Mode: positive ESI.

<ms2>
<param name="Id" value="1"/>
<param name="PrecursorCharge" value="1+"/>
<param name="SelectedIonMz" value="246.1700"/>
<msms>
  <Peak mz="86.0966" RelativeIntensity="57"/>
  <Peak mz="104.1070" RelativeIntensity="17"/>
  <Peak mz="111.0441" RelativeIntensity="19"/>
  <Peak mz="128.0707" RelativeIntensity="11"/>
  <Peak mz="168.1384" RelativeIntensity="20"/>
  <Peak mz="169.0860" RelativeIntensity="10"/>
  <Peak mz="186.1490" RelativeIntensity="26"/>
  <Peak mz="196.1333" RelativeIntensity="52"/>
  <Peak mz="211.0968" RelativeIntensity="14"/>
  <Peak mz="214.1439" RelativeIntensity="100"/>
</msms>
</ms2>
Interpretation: The ion is C12H24NO4+. Estimated probability 1.00. Elutes at 254 s.
Annotated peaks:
- 86.0966 C5H12N+ (C7H12O4 lost)
- 104.1070 C5H14NO+ (C7H10O3 lost)
- 111.0441 C6H7O2+ (C6H17NO2 lost)
- 128.0707 C6H10NO2+ (C6H14O2 lost)
- 168.1384 C10H18NO+ (C2H6O3 lost)
- 169.0860 C9H13O3+ (C3H11NO lost)
- 186.1490 C10H20NO2+ (C2H4O2 lost)
- 196.1333 C11H18NO2+ (CH6O2 lost)
- 214.1439 C11H20NO3+ (CH4O lost)

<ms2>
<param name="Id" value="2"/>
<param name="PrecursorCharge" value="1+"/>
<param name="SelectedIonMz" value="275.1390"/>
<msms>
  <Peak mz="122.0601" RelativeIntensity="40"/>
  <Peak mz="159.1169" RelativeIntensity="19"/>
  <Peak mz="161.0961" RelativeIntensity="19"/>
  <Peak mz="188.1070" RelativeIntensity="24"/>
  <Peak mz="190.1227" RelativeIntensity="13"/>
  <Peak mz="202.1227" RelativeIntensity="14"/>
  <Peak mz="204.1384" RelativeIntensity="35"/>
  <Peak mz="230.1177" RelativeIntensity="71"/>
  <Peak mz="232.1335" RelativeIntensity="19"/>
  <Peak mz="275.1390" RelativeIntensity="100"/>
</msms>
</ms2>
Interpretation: The ion is C15H19N2O3+. Estimated probability 1.00. Elutes at 262 s.
Annotated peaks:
- 122.0601 C7H8NO+ (C8H11NO2 lost)
- 159.1169 C12H15+ (C3H4N2O3 lost)
- 161.0961 C11H13O+ (C4H6N2O2 lost)
- 188.1070 C12H14NO+ (C3H5NO2 lost)
- 190.1227 C12H16NO+ (C3H3NO2 lost)
- 202.1227 C13H16NO+ (C2H3NO2 lost)
- 204.1384 C13H18NO+ (C2HNO2 lost)
- 230.1177 C14H16NO2+ (CH3NO lost)
- 232.1335 C14H18NO2+ (HNCO lost)
- 275.1390 C15H19N2O3+ precursor

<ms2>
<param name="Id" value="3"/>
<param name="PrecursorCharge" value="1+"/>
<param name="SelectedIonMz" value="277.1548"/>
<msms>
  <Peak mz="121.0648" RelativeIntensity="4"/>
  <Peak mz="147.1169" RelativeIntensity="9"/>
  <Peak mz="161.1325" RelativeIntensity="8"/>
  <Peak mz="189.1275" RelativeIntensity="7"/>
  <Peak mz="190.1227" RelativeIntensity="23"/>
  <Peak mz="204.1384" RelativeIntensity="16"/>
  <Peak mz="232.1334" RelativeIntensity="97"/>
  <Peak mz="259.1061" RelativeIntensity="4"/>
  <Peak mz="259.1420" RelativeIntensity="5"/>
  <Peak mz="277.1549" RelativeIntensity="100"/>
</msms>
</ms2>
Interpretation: Ion C15H21N2O3+, likely [M+H]+ of C15H20N2O3; structure open. Estimated probability 0.89. Elutes at 268 s.
Annotated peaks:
- 121.0648 C8H9O+ (C7H12N2O2 lost)
- 147.1169 C11H15+ (C4H6N2O3 lost)
- 161.1325 C12H17+ (C3H4N2O3 lost)
- 189.1275 C13H17O+ (C2H4N2O2 lost)
- 190.1227 C12H16NO+ (C3H5NO2 lost)
- 204.1384 C13H18NO+ (C2H3NO2 lost)
- 232.1334 C14H18NO2+ (CH3NO lost)
- 277.1549 C15H21N2O3+ precursor

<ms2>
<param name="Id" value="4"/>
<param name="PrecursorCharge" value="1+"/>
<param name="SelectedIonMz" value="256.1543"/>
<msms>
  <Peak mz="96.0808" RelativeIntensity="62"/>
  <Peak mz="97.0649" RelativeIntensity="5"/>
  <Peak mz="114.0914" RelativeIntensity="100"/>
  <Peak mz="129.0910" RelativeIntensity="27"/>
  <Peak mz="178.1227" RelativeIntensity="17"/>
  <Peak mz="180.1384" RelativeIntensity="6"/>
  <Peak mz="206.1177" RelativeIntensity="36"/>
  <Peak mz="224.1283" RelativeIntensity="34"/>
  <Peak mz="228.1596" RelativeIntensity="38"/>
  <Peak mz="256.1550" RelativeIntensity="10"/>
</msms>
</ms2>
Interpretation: The ion is C13H22NO4+. Estimated probability 0.99. Elutes at 255 s.
Annotated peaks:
- 96.0808 C6H10N+ (C7H12O4 lost)
- 97.0649 C6H9O+ (C7H13NO3 lost)
- 114.0914 C6H12NO+ (C7H10O3 lost)
- 129.0910 C7H13O2+ (C6H9NO2 lost)
- 178.1227 C11H16NO+ (C2H6O3 lost)
- 180.1384 C11H18NO+ (C2H4O3 lost)
- 206.1177 C12H16NO2+ (CH6O2 lost)
- 224.1283 C12H18NO3+ (CH4O lost)
- 228.1596 C12H22NO3+ (CO lost)
- 256.1550 C13H22NO4+ precursor

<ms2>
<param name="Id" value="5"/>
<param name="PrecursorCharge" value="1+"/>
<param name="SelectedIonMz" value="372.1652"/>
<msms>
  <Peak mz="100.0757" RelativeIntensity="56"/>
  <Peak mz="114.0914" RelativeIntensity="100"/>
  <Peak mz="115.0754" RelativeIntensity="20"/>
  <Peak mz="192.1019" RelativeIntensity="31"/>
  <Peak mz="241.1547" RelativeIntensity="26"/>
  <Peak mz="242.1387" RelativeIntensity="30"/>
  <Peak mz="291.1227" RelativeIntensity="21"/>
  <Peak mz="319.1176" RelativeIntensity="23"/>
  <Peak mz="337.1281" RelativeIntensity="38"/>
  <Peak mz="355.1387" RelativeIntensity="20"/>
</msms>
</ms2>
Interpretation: The ion is C17H26NO8+. Estimated probability 1.00. Elutes at 256 s.
Annotated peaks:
- 115.0754 C6H11O2+
- 192.1019 C11H14NO2+ (C6H12O6 lost)
- 242.1387 C12H20NO4+ (C5H6O4 lost)
- 291.1227 C16H19O5+ (CH7NO3 lost)
- 319.1176 C17H19O6+ (2 H2O + NH3 lost)
- 337.1281 C17H21O7+ (H2O + NH3 lost)
- 355.1387 C17H23O8+ (NH3 lost)

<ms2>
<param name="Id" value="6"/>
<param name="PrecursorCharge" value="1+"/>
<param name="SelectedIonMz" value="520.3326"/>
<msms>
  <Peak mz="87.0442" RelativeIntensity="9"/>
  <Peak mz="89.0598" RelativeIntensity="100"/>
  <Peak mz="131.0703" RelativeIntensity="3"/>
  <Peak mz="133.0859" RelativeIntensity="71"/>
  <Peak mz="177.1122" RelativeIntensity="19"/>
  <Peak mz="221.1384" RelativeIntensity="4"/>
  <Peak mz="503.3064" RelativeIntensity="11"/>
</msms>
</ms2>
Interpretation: Neutral formula C22H46O12 ([M+NH4]+); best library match undecaethylene glycol, SMILES OCCOCCOCCOCCOCCOCCOCCOCCOCCOCCOCCO. (Organic oxygen compounds / Organooxygen compounds). Elutes at 255 s.
Annotated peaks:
- 87.0442 C4H7O2+
- 89.0598 C4H9O2+
- 131.0703 C6H11O3+
- 133.0859 C6H13O3+
- 177.1122 C8H17O4+
- 221.1384 C10H21O5+
- 503.3064 C22H47O12+ (NH3 lost)

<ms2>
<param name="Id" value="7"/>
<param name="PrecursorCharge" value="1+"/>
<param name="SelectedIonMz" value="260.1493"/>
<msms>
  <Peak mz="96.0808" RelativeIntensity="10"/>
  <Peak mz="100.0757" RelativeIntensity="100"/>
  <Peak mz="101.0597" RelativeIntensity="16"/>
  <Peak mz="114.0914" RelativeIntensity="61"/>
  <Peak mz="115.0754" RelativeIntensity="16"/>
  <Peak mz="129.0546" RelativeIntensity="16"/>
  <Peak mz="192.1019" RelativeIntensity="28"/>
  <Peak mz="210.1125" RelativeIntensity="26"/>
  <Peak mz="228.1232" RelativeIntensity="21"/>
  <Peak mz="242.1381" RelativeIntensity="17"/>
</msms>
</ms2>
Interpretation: Ion C12H22NO5+, likely [M+H]+ of C12H21NO5; structure open. Estimated probability 0.95. Elutes at 257 s.
Annotated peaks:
- 96.0808 C6H10N+ (C6H12O5 lost)
- 100.0757 C5H10NO+ (C7H12O4 lost)
- 101.0597 C5H9O2+ (C7H13NO3 lost)
- 114.0914 C6H12NO+ (C6H10O4 lost)
- 115.0754 C6H11O2+ (C6H11NO3 lost)
- 129.0546 C6H9O3+ (C6H13NO2 lost)
- 192.1019 C11H14NO2+ (CH8O3 lost)
- 210.1125 C11H16NO3+ (CH6O2 lost)
- 228.1232 C11H18NO4+ (CH4O lost)
- 242.1381 C12H20NO4+ (H2O lost)
Candidates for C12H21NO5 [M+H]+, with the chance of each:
- 0.11 O=C(O)CCCCCC(=O)NCCCCC(=O)O (in silico)
- 0.04 6-(5-carboxypentylamino)-6-oxohexanoic acid, O=C(O)CCCCCNC(=O)CCCCC(=O)O
- 0.03 CC(C)C(NC(=O)CCCCCC(=O)O)C(=O)O (in silico)
- 0.82 other

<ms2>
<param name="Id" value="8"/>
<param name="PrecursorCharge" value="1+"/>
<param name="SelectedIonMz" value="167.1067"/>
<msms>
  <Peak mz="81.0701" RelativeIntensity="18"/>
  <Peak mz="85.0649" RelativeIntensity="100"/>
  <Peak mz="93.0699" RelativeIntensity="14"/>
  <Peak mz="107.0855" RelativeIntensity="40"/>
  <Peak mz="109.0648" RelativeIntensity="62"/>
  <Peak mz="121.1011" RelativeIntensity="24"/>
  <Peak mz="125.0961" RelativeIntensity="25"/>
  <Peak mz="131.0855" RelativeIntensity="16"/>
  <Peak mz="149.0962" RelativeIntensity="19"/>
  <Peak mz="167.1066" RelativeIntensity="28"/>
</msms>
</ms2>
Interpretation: Ion C10H15O2+, likely [M+H]+ of C10H14O2; structure open. Estimated probability 0.84. Elutes at 259 s.
Annotated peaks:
- 81.0701 C6H9+ (C4H6O2 lost)
- 85.0649 C5H9O+ (C5H6O lost)
- 93.0699 C7H9+ (C3H6O2 lost)
- 107.0855 C8H11+ (C2H4O2 lost)
- 109.0648 C7H9O+ (C3H6O lost)
- 121.1011 C9H13+ (CH2O2 lost)
- 125.0961 C8H13O+ (C2H2O lost)
- 131.0855 C10H11+ (2 H2O lost)
- 149.0962 C10H13O+ (H2O lost)
- 167.1066 C10H15O2+ precursor

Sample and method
Source given for the study: environmental samples
Acquired on: Q Exactive
Study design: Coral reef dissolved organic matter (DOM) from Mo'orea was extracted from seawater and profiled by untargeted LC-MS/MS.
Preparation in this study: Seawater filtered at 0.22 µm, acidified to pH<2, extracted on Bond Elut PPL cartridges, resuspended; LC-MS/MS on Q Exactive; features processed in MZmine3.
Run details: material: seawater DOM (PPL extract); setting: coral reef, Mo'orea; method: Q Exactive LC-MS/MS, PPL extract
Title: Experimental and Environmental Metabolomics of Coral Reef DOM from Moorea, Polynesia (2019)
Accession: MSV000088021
